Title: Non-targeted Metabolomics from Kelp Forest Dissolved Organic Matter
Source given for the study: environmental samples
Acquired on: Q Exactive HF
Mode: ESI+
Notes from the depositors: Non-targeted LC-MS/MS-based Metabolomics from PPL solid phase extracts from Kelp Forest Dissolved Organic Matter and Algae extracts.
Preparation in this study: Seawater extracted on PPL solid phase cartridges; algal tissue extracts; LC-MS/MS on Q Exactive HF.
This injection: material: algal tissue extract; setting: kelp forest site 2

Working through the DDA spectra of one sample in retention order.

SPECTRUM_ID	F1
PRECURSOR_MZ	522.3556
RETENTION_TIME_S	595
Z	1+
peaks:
60.0815;6 [C3H10N+],
74.0972;5 [C4H12N+],
86.0969;20 [C5H12N+],
104.1074;51 [C5H14NO+],
125.0004;10 [C2H6O4P+],
184.0734;100 [C5H15NO4P+],
303.3390;2,
504.3429;2,
522.3582;2 [C26H53NO7P+ precursor]
Level 3: LPC 18:1 | C26H52NO7P | [M+H]+. The chain is known only by its carbons and double bonds.

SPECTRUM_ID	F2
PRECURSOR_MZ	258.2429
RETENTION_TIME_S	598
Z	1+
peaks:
57.0705;24 [C4H9+],
58.0658;5 [C3H8N+],
62.0607;23 [C2H8NO+],
71.0862;17 [C5H11+],
72.0451;28 [C3H6NO+],
85.1018;6 [C6H13+],
88.0226;4,
129.8366;4,
212.2378;14 [C14H30N+ (loss of CH2O2)],
230.2480;100 [C14H32NO+ (loss of CO)],
240.2322;44 [C15H30NO+ (loss of H2O)],
258.2431;67 [C15H32NO2+ precursor]
Likely formula C15H31NO2 ([M+H]+, ion C15H32NO2+). Class: Carboxylic acids and derivatives.
Ranked candidates for C15H31NO2 [M+H]+: CCCCCCCCCCCCN(C=O)CCO (in silico) (0.20) | none of these (0.80)

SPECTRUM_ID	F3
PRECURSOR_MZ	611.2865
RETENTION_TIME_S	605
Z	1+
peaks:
421.2387;24,
451.2114;10 [C25H29N3O5+•],
465.2284;38 [C28H33O6+],
466.2346;5,
479.2438;14 [C29H35O6+],
493.2585;6,
494.2676;11,
523.2323;8,
537.2501;9 [C32H33N4O4+ (loss of C3H6O2)],
538.2577;37 [C32H34N4O4+•],
551.2636;8,
565.2808;14,
567.2967;53 [C34H39N4O4+ (loss of CO2)],
611.2863;100 [C35H39N4O6+ precursor]
Likely formula C35H38N4O6 ([M+H]+, ion C35H39N4O6+). Class: Tetrapyrroles and derivatives.
Ranked candidates for C35H38N4O6 [M+H]+: CCC1=C(C)C2=NC1=CC1=NC(=C(CC(=O)OC)C3=NC(=CC4=NC(=C2)C(CC)=C4C)C(C)C3CCC(=O)O)C(C(=O)O)=C1C (in silico) (0.06) | CCC1c2cc3[nH]c4c(c3C)C(=O)C(C(=O)O)c4c3nc(cc4[nH]c(cc(n2)C1C)c(C(C)=O)c4C)C(C)C3CCC(=O)OC (0.06) | none of these (0.88)

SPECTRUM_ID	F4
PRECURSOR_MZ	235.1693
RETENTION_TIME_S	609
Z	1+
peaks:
57.0705;31 [C4H9+],
67.0548;3 [C5H7+],
69.0705;4 [C5H9+],
73.0289;3 [C3H5O2+],
81.0703;3 [C6H9+],
95.0858;6 [C7H11+],
97.1014;2 [C7H13+],
109.1013;4 [C8H13+],
121.1010;3 [C9H13+],
123.1172;2 [C9H15+],
135.1166;2 [C10H15+],
179.1067;32 [C11H15O2+ (loss of C4H8)],
217.1949;4,
235.1693;100 [C15H23O2+ precursor]
The ion is C15H23O2+.

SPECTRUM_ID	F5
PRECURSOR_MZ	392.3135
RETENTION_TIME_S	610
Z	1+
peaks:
74.0971;37 [C4H12N+],
90.8831;5,
236.1625;19 [C12H23NNaO2+],
249.7441;5,
250.1791;23 [C13H25NNaO2+],
303.3096;6,
307.3549;5,
345.2343;5,
392.3129;100 [C22H43NNaO3+ precursor]
The ion is C22H43NNaO3+. Another ion of the same compound would help confirm this.

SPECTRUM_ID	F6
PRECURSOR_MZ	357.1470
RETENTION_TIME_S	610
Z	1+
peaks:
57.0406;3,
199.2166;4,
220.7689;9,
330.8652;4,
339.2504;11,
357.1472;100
No annotation.

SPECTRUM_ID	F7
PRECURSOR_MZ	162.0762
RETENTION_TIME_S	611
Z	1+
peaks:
70.0658;11 [C4H8N+ (loss of C2H4O4)],
73.0290;100 [C3H5O2+ (loss of C3H7NO2)],
116.0708;34 [C5H10NO2+ (loss of CH2O2)],
162.0774;4 [C6H12NO4+ precursor]
The ion is C6H12NO4+.

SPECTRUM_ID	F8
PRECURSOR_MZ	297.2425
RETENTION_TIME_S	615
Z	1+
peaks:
57.0706;100 [C4H9+],
67.0549;39 [C5H7+],
69.0704;21 [C5H9+],
71.0862;70 [C5H11+],
81.0704;52 [C6H9+],
83.0860;21 [C6H11+],
85.1017;38 [C6H13+],
93.0703;21 [C7H9+],
95.0859;67 [C7H11+],
97.1016;26 [C7H13+],
109.1015;41 [C8H13+],
197.1900;36 [C13H25O+],
237.2216;65 [C16H29O+ (loss of C2H4O2)],
297.2418;75 [C18H33O3+ precursor]
The ion is C18H33O3+.

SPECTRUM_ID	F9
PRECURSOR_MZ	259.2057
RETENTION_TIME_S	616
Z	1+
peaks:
121.1014;26 [C9H13+],
125.0962;17 [C8H13O+],
133.1012;25 [C10H13+],
147.1168;18 [C11H15+],
149.0962;32 [C10H13O+],
159.1170;21 [C12H15+],
163.1118;92 [C11H15O+ (loss of C7H12)],
171.1169;20 [C13H15+ (loss of C5H12O)],
173.1326;22 [C13H17+ (loss of C5H10O)],
175.1481;18 [C13H19+ (loss of C5H8O)],
185.1319;16,
199.1475;28,
241.1948;46,
259.2057;100 [C18H27O+ precursor]
The ion is C18H27O+.

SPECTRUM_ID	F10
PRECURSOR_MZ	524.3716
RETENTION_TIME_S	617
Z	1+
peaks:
52.9600;2,
57.0705;4 [C4H9+],
60.0815;6 [C3H10N+],
74.0970;22 [C4H12N+],
86.0970;22 [C5H12N+],
104.1074;85 [C5H14NO+],
118.8413;3,
125.0001;8 [C2H6O4P+],
184.0734;100 [C5H15NO4P+],
219.0383;7,
219.0633;6 [C5H16O7P+],
524.3685;7 [C26H55NO7P+ precursor]
Fragments are those of a lysophosphatidylcholine. Mass fits LPC 18:0, C26H54NO7P, as [M+H]+.

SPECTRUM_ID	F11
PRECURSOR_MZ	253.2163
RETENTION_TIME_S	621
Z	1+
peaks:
55.0550;14 [C4H7+],
57.0706;46 [C4H9+],
67.0548;26 [C5H7+],
69.0705;30 [C5H9+],
71.0498;55 [C4H7O+],
71.0862;24 [C5H11+],
81.0704;41 [C6H9+],
83.0861;25 [C6H11+],
85.1017;15 [C6H13+],
95.0860;47 [C7H11+],
97.1016;11 [C7H13+],
109.1015;28 [C8H13+],
123.1171;17 [C9H15+],
225.2216;100 [C15H29O+ (loss of CO)]
The ion is C16H29O2+. Class: Fatty Acyls.

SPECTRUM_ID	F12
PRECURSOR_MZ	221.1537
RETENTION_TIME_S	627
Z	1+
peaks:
57.0705;43 [C4H9+],
69.0705;34 [C5H9+],
83.0859;32 [C6H11+],
107.0859;42 [C8H11+],
109.1015;56 [C8H13+],
111.0807;100 [C7H11O+],
121.0650;67 [C8H9O+],
137.0962;40 [C9H13O+ (loss of C5H8O)],
153.0910;46 [C9H13O2+ (loss of C5H8)],
165.0910;34 [C10H13O2+ (loss of C4H8)],
175.1481;62 [C13H19+ (loss of CH2O2)],
193.1587;61 [C13H21O+ (loss of CO)],
216.8406;33,
221.1535;72 [C14H21O2+ precursor]
The ion is C14H21O2+.

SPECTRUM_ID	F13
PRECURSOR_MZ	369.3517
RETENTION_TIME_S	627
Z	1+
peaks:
57.0705;27 [C4H9+],
81.0706;68 [C6H9+],
83.0862;37 [C6H11+],
95.0861;79 [C7H11+],
107.0860;33 [C8H11+],
109.1014;66 [C8H13+],
119.0853;26 [C9H11+],
133.1010;27 [C10H13+],
135.1168;48 [C10H15+],
147.1169;100 [C11H15+],
149.1324;32 [C11H17+],
161.1328;86 [C12H17+],
175.1485;36 [C13H19+],
369.3505;77 [C27H45+ precursor]
The ion is C27H45+. Class: Steroids and steroid derivatives.

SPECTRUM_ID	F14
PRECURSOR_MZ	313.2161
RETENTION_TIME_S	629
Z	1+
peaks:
69.0705;19 [C5H9+],
95.0860;17 [C7H11+],
115.0757;23 [C6H11O2+],
147.1169;83 [C11H15+],
157.1013;17 [C12H13+],
169.1013;58 [C13H13+],
171.1170;26 [C13H15+],
173.1326;28 [C13H17+],
183.1168;17 [C14H15+],
185.1325;16 [C14H17+],
197.1324;18 [C15H17+],
211.1482;84 [C16H19+],
225.1639;71 [C17H21+ (loss of C4H8O2)],
267.2108;100 [C20H27+ (loss of CH2O2)]
The ion is C21H29O2+. Class: Prenol lipids.

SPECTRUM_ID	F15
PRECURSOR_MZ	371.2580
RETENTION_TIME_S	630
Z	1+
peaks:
71.0497;4 [C4H7O+],
133.1013;100 [C10H13+],
151.1117;10 [C10H15O+],
153.0910;17 [C9H13O2+],
157.1013;3,
173.1327;16 [C13H17+],
175.1121;17 [C12H15O+],
175.1483;31 [C13H19+],
201.1274;4 [C14H17O+],
229.1223;13 [C15H17O2+],
241.1589;31 [C17H21O+],
283.2043;5,
329.2110;63,
371.2568;14 [C24H35O3+ precursor]
The ion is C24H35O3+.

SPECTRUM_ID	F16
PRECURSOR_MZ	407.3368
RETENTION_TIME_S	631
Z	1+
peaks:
57.0706;38 [C4H9+],
69.0704;3 [C5H9+],
71.0862;33 [C5H11+],
73.0655;5 [C4H9O+],
85.1017;20 [C6H13+],
89.0602;100,
99.1173;3 [C7H15+],
107.0710;2,
130.0867;2,
133.0861;25,
177.1123;3
Level 2: Laureth-5 | C22H46O6 | [M+H]+ | CCCCCCCCCCCCOCCOCCOCCOCCOCCO Branching and double-bond position are not determined by this spectrum. Belongs to Organic oxygen compounds / Organooxygen compounds.

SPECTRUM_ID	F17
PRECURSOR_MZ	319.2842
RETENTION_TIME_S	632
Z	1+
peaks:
57.0706;42 [C4H9+],
69.0706;2,
71.0862;33 [C5H11+],
73.0654;2 [C4H9O+],
85.1018;19 [C6H13+],
89.0602;100,
107.0707;4 [C4H11O3+],
130.0865;3,
133.0862;10,
151.0967;10 [C6H15O4+]
Putatively Triethylene Glycol Monododecyl Ether (C18H38O4, [M+H]+): OCCOCCOCCOCCCCCCCCCCCC Branching and double-bond position are not determined by this spectrum.

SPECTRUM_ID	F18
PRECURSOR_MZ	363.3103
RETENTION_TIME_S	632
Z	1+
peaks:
57.0706;37 [C4H9+],
69.0704;3 [C5H9+],
71.0862;32 [C5H11+],
73.0654;3 [C4H9O+],
85.1018;20 [C6H13+],
89.0603;100,
90.9772;7,
99.1171;3 [C7H15+],
107.0707;4 [C4H11O3+],
133.0861;23,
151.0968;3 [C6H15O4+],
158.9640;3,
177.1121;3,
195.1231;6 [C8H19O5+]
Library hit: 3,6,9,12-Tetraoxatetracosan-1-ol; C20H42O5; [M+H]+; CCCCCCCCCCCCOCCOCCOCCOCCO. Branching and double-bond position are not determined by this spectrum.

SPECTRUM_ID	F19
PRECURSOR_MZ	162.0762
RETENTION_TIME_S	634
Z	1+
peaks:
70.0658;11 [C4H8N+ (loss of C2H4O4)],
73.0290;100 [C3H5O2+ (loss of C3H7NO2)],
116.0710;38 [C5H10NO2+ (loss of CH2O2)],
162.0765;5 [C6H12NO4+ precursor]
The ion is C6H12NO4+.

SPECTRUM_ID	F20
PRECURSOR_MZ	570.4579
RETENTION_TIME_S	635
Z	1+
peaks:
87.0446;4,
89.0602;100 [C4H9O2+],
130.0867;2,
133.0861;51 [C6H13O3+],
177.1122;12 [C8H17O4+],
371.2271;4
Likely formula C29H60O9 ([M+NH4]+, ion C29H64NO9+). Class: Organooxygen compounds.
Ranked candidates for C29H60O9 [M+NH4]+: CCCCCCCCCCCC(C)OCCOCCOCCOCCOCCOCCOCCOCCO (0.26) | CCCCCCCCCCCCCOCCOCCOCCOCCOCCOCCOCCOCCO (0.14) | CCCCCCCCCCC(CC)OCCOCCOCCOCCOCCOCCOCCOCCO (in silico) (0.04) | CCCCCCC(CCCCCC)OCCOCCOCCOCCOCCOCCOCCOCCO (in silico) (0.03) | none of these (0.53)

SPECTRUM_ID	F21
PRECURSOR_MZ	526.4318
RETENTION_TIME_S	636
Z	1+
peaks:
87.0446;3,
89.0602;100,
133.0861;50,
177.1122;10,
327.2016;7 [C14H31O8+]
Likely formula C27H56O8 ([M+NH4]+, ion C27H60NO8+). Class: Organooxygen compounds.
Ranked candidates for C27H56O8 [M+NH4]+: CCCCCCCCCCCCCOCCOCCOCCOCCOCCOCCOCCO (0.19) | CCCCCCCCCCCC(C)OCCOCCOCCOCCOCCOCCOCCO (in silico) (0.10) | none of these (0.71)

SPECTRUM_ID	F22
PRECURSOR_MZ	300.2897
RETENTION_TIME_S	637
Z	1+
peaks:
57.0706;13 [C4H9+],
62.0607;100 [C2H8NO+],
67.0547;7 [C5H7+],
71.0860;11 [C5H11+],
93.0705;6 [C7H9+],
95.0860;10 [C7H11+],
105.0705;7 [C8H9+],
129.0700;8,
130.0736;6,
143.0856;8,
144.0889;9,
172.1206;7,
198.1360;7,
283.2624;8
Level 3: NAE 16:0 | C18H37NO2 | [M+H]+. Branching and the place of the chain on the backbone are not determined.

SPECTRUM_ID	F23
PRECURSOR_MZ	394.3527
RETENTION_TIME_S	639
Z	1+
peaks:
57.0706;3,
71.0862;3,
89.0602;100,
107.0707;8 [C4H11O3+],
130.0867;2,
133.0861;40,
151.0968;6 [C6H15O4+],
177.1124;6,
195.1228;46 [C8H19O5+]
Likely formula C21H44O5 ([M+NH4]+, ion C21H48NO5+). Class: Organooxygen compounds.
Ranked candidates for C21H44O5 [M+NH4]+: 2-[2-[2-(2-tridecoxyethoxy)ethoxy]ethoxy]ethanol, CCCCCCCCCCCCCOCCOCCOCCOCCO (0.13) | 2-[2-[2-(2-tridecan-7-yloxyethoxy)ethoxy]ethoxy]ethanol, CCCCCCC(CCCCCC)OCCOCCOCCOCCO (0.06) | CCCCCCCCCCCC(C)OCCOCCOCCOCCO (in silico) (0.04) | none of these (0.77)

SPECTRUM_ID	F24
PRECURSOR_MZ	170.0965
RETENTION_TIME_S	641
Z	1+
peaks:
86.9046;1,
92.0500;15 [C6H6N+ (loss of C6H6)],
93.0578;13 [C6H7N+•],
112.0361;1,
114.1278;3,
119.9886;1,
151.0229;1,
170.0966;100 [C12H12N+ precursor]
The ion is C12H12N+. Class: Benzene and substituted derivatives.

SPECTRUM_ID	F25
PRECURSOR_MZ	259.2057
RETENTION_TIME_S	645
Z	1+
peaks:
69.0706;18 [C5H9+],
119.0857;14 [C9H11+],
123.1170;16 [C9H15+],
133.1016;19 [C10H13+],
149.0964;15 [C10H13O+],
159.1170;23 [C12H15+],
161.1327;16 [C12H17+ (loss of C6H10O)],
163.1115;36 [C11H15O+ (loss of C7H12)],
171.1172;14 [C13H15+ (loss of C5H12O)],
175.1486;42 [C13H19+ (loss of C5H8O)],
199.1489;14 [C15H19+ (loss of C3H8O)],
201.1628;15,
241.1946;26,
259.2055;100 [C18H27O+ precursor]
The ion is C18H27O+. Class: Fatty Acyls.

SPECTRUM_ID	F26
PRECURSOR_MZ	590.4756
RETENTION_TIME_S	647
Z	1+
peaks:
55.0552;7 [C4H7+],
67.0549;9 [C5H7+],
69.0706;10 [C5H9+],
74.0971;37 [C4H12N+],
81.0703;9 [C6H9+],
95.0862;14 [C7H11+],
190.8692;5,
303.3193;16,
348.2524;15 [C19H35NNaO3+],
410.0309;5,
445.7100;6,
590.4773;100 [C34H65NNaO5+ precursor]
Likely formula C34H65NO5 ([M+Na]+, ion C34H65NNaO5+). Class: Carboxylic acids and derivatives. Another ion of the same compound would help confirm this.

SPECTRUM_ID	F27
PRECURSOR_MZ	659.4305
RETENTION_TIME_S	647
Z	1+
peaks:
67.0549;14 [C5H7+],
105.0703;7 [C8H9+],
107.0860;8 [C8H11+],
109.1015;100 [C8H13+],
119.0858;15 [C9H11+],
121.1013;6 [C9H13+],
133.1013;8 [C10H13+],
135.0807;11 [C9H11O+],
145.1013;9 [C11H13+],
147.0805;11 [C10H11O+],
149.0963;10 [C10H13O+],
157.1011;11 [C12H13+],
159.0803;7 [C11H11O+],
171.1168;6 [C13H15+]
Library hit: Fucoxanthin; C42H58O6; [M+H]+; CC(=O)OC1CC(C)(C)C(=C=CC(C)=CC=CC(C)=CC=CC=C(C)C=CC=C(C)C(=O)CC23OC2(C)CC(O)CC3(C)C)C(C)(O)C1. Class: Lipids and lipid-like molecules / Prenol lipids.

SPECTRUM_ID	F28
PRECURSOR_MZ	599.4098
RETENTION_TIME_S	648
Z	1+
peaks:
93.0704;36 [C7H9+],
95.0860;30 [C7H11+],
97.0653;34 [C6H9O+],
105.0703;27 [C8H9+],
107.0859;26 [C8H11+],
109.1016;100 [C8H13+],
113.0964;40 [C7H13O+],
119.0859;45 [C9H11+],
121.1015;23 [C9H13+],
131.0855;24 [C10H11+],
145.1012;25 [C11H13+],
147.0806;44 [C10H11O+],
155.1069;52 [C9H15O2+],
157.1013;30 [C12H13+]
The ion is C40H55O4+. Class: Prenol lipids.

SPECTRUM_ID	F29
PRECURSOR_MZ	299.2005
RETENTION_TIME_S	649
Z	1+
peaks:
81.0705;30 [C6H9+],
91.0548;30 [C7H7+],
105.0703;38 [C8H9+],
117.0702;26 [C9H9+],
129.0701;55 [C10H9+],
131.0857;25 [C10H11+],
133.1013;37 [C10H13+],
143.0857;52 [C11H11+],
155.0856;28 [C12H11+],
157.1013;40 [C12H13+],
169.1013;32 [C13H13+],
171.1169;50 [C13H15+],
185.1326;31 [C14H17+],
299.2005;100 [C20H27O2+ precursor]
The ion is C20H27O2+.

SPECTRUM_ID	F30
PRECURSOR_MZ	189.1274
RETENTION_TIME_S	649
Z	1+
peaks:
91.0548;8 [C7H7+ (loss of C6H10O)],
105.0703;13 [C8H9+ (loss of C5H8O)],
117.0702;3 [C9H9+ (loss of C4H8O)],
119.0858;7 [C9H11+ (loss of C4H6O)],
129.0701;16 [C10H9+ (loss of C3H8O)],
131.0857;1,
133.1013;22 [C10H13+ (loss of C3H4O)],
143.0860;3 [C11H11+ (loss of C2H6O)],
145.1013;3 [C11H13+ (loss of C2H4O)],
147.0806;30 [C10H11O+ (loss of C3H6)],
147.1168;4 [C11H15+ (loss of C2H2O)],
161.1324;2 [C12H17+ (loss of CO)],
171.1169;6 [C13H15+ (loss of H2O)],
189.1275;100 [C13H17O+ precursor]
The ion is C13H17O+.

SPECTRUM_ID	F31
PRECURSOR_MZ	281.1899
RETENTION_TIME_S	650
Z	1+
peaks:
155.0856;9 [C12H11+],
169.1011;10 [C13H13+],
171.1169;9 [C13H15+],
181.1012;7 [C14H13+],
183.1173;11 [C14H15+ (loss of C6H10O)],
195.1169;10 [C15H15+ (loss of C5H10O)],
197.1325;19 [C15H17+ (loss of C5H8O)],
207.1168;10 [C16H15+ (loss of C4H10O)],
209.1325;7 [C16H17+ (loss of C4H8O)],
221.1327;22 [C17H17+ (loss of C3H8O)],
237.1638;16 [C18H21+ (loss of C2H4O)],
239.1447;7 [C17H19O+ (loss of C3H6)],
263.1795;38 [C20H23+ (loss of H2O)],
281.1902;100 [C20H25O+ precursor]
The ion is C20H25O+.

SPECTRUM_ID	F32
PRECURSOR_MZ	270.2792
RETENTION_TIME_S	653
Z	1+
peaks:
57.0706;53 [C4H9+],
63.0186;2,
71.0862;54 [C5H11+],
119.9932;2,
156.8457;2,
158.1540;60 [C9H20NO+],
199.1791;2,
270.2793;100 [C17H36NO+ precursor]
Likely formula C17H35NO ([M+H]+, ion C17H36NO+).
Ranked candidates for C17H35NO [M+H]+: N,N-bis(2-ethylhexyl)formamide, CCCCC(CC)CN(C=O)CC(CC)CCCC (0.28) | N,N-dioctylformamide, CCCCCCCCN(C=O)CCCCCCCC (0.06) | N-octylnonanamide, CCCCCCCCNC(=O)CCCCCCCC (0.04) | none of these (0.62)

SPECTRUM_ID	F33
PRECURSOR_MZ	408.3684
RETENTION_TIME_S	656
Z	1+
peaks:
57.0705;14 [C4H9+],
71.0861;9 [C5H11+],
74.0970;100,
89.0602;73,
107.0701;6 [C4H11O3+],
133.0860;35,
195.1230;38 [C8H19O5+],
217.1867;35,
241.8681;5,
303.3195;10,
335.1651;15
The ion is C22H50NO5+. Class: Organooxygen compounds.
